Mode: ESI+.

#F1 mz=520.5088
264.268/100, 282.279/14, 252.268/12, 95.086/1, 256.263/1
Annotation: Fragments are those of a ceramide. Mass fits Cer 18:1;O2/16:0, C34H67NO3, as [M+H-H2O]+. Retention 1405 s.
Fragment ions: 252.268 C17H34N+; 264.268 C18H34N+

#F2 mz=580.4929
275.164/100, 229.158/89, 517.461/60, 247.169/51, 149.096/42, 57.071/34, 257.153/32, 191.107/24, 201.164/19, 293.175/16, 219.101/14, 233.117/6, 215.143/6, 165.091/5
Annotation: Likely formula C35H62O5 ([M+NH4]+, ion C35H66NO5+). Retention 1412 s.
Fragment ions: 57.071 C4H9+; 149.096 C10H13O+; 165.091 C10H13O2+; 191.107 C12H15O2+; 201.164 C15H21+; 215.143 C15H19O+; 219.101 C13H15O3+; 229.158 C16H21O+; 247.169 C16H23O2+; 257.153 C17H21O2+; 275.164 C17H23O3+; 293.175 C17H25O4+; 517.461 C34H61O3+ (loss of CH5NO2)

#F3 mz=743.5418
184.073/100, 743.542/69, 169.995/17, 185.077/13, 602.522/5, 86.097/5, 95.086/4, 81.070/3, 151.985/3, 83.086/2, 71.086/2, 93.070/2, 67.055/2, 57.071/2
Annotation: No confident match or formula. Retention 1415 s.

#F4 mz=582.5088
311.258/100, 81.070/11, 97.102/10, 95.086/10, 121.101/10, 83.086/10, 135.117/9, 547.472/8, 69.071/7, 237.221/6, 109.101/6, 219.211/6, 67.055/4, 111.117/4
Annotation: Fragments are those of a diacylglycerol. Mass fits DG 16:1_16:1, C35H64O5, as [M+NH4]+. Retention 1422 s.
Fragment ions: 67.055 C5H7+; 69.071 C5H9+; 81.070 C6H9+; 83.086 C6H11+; 95.086 C7H11+; 97.102 C7H13+; 109.101 C8H13+; 111.117 C8H15+; 135.117 C10H15+; 219.211 C16H27+; 547.472 C35H63O4+ (loss of H2O + NH3)

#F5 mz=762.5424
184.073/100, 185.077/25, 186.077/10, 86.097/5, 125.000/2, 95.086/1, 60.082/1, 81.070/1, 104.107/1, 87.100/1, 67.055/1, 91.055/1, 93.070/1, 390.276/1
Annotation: [M+H]+ of PC O-36:7, C44H76NO7P (rule-based lipid annotation). Retention 1422 s.
Fragment ions: 86.097 C5H12N+; 184.073 C5H15NO4P+

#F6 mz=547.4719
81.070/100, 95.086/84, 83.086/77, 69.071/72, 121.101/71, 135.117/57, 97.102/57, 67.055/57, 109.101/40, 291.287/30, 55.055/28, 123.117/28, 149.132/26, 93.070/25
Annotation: Likely formula C35H64O5 ([M+H-H2O]+, ion C35H63O4+). Likely class: Glycerolipids. Retention 1426 s.
Fragment ions: 55.055 C4H7+; 67.055 C5H7+; 69.071 C5H9+; 81.070 C6H9+; 83.086 C6H11+; 93.070 C7H9+; 95.086 C7H11+; 97.102 C7H13+; 109.101 C8H13+; 123.117 C9H15+; 135.117 C10H15+; 149.132 C11H17+

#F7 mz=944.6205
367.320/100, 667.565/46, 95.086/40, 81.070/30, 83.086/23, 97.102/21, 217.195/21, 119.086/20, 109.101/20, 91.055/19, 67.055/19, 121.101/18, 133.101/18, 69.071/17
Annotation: PI 41:5, C50H87O13P, [M+NH4]+; phosphatidylinositol by its class-specific fragments. Retention 1428 s.
Fragment ions: 67.055 C5H7+; 69.071 C5H9+; 81.070 C6H9+; 83.086 C6H11+; 91.055 C7H7+; 95.086 C7H11+; 97.102 C7H13+; 109.101 C8H13+; 119.086 C9H11+; 133.101 C10H13+; 217.195 C16H25+; 667.565 C37H80O7P+

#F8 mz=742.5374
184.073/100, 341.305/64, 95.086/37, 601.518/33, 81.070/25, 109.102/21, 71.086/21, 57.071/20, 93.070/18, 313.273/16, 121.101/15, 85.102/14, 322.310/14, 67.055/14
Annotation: Ion formula C41H77NO8P+; adduct and structure open. Likely class: Glycerophospholipids. Retention 1432 s.
Fragment ions: 57.071 C4H9+; 67.055 C5H7+; 71.086 C5H11+; 81.070 C6H9+; 85.102 C6H13+; 93.070 C7H9+; 95.086 C7H11+; 109.102 C8H13+; 184.073 C5H15NO4P+

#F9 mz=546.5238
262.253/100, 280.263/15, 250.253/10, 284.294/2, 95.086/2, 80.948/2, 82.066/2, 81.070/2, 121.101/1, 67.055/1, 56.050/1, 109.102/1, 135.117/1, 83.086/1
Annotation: Ion formula C36H68NO2+; adduct and structure open. Likely class: Fatty Acyls. Retention 1438 s.
Fragment ions: 250.253 C17H32N+; 262.253 C18H32N+; 280.263 C18H34NO+

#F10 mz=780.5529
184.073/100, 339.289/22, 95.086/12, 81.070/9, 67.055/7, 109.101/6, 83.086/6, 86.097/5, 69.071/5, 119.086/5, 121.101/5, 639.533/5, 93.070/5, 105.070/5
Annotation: Ion formula C44H79NO8P+; adduct and structure open. Retention 1445 s.
Fragment ions: 67.055 C5H7+; 69.071 C5H9+; 81.070 C6H9+; 83.086 C6H11+; 86.097 C5H12N+; 93.070 C7H9+; 95.086 C7H11+; 105.070 C8H9+; 109.101 C8H13+; 119.086 C9H11+; 184.073 C5H15NO4P+

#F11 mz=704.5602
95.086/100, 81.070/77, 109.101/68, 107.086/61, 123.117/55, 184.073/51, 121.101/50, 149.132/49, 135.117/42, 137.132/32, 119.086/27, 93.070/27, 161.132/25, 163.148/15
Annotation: [M+H]+ of PC O-31:1, C39H78NO7P (rule-based lipid annotation). Retention 1462 s.
Fragment ions: 81.070 C6H9+; 93.070 C7H9+; 95.086 C7H11+; 107.086 C8H11+; 109.101 C8H13+; 119.086 C9H11+; 123.117 C9H15+; 135.117 C10H15+; 137.132 C10H17+; 149.132 C11H17+; 161.132 C12H17+; 163.148 C12H19+; 184.073 C5H15NO4P+

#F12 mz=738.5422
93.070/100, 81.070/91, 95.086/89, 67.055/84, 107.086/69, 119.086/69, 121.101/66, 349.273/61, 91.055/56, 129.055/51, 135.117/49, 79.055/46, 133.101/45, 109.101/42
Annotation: Ion formula C42H77NO7P+; adduct and structure open. Likely class: Glycerophospholipids. Retention 1462 s.
Fragment ions: 67.055 C5H7+; 79.055 C6H7+; 81.070 C6H9+; 91.055 C7H7+; 93.070 C7H9+; 95.086 C7H11+; 107.086 C8H11+; 109.101 C8H13+; 119.086 C9H11+; 129.055 C6H9O3+; 133.101 C10H13+; 135.117 C10H15+

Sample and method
Species named by the depositors: Bathymodiolus antarcticus|1684310
Instrument: Q Exactive
Preparation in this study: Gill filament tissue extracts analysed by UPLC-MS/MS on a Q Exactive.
Sample: material: gill filament
Title: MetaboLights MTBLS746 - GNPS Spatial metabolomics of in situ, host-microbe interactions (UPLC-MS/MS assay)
Tags: GNPS Metabolomics MetaboLights
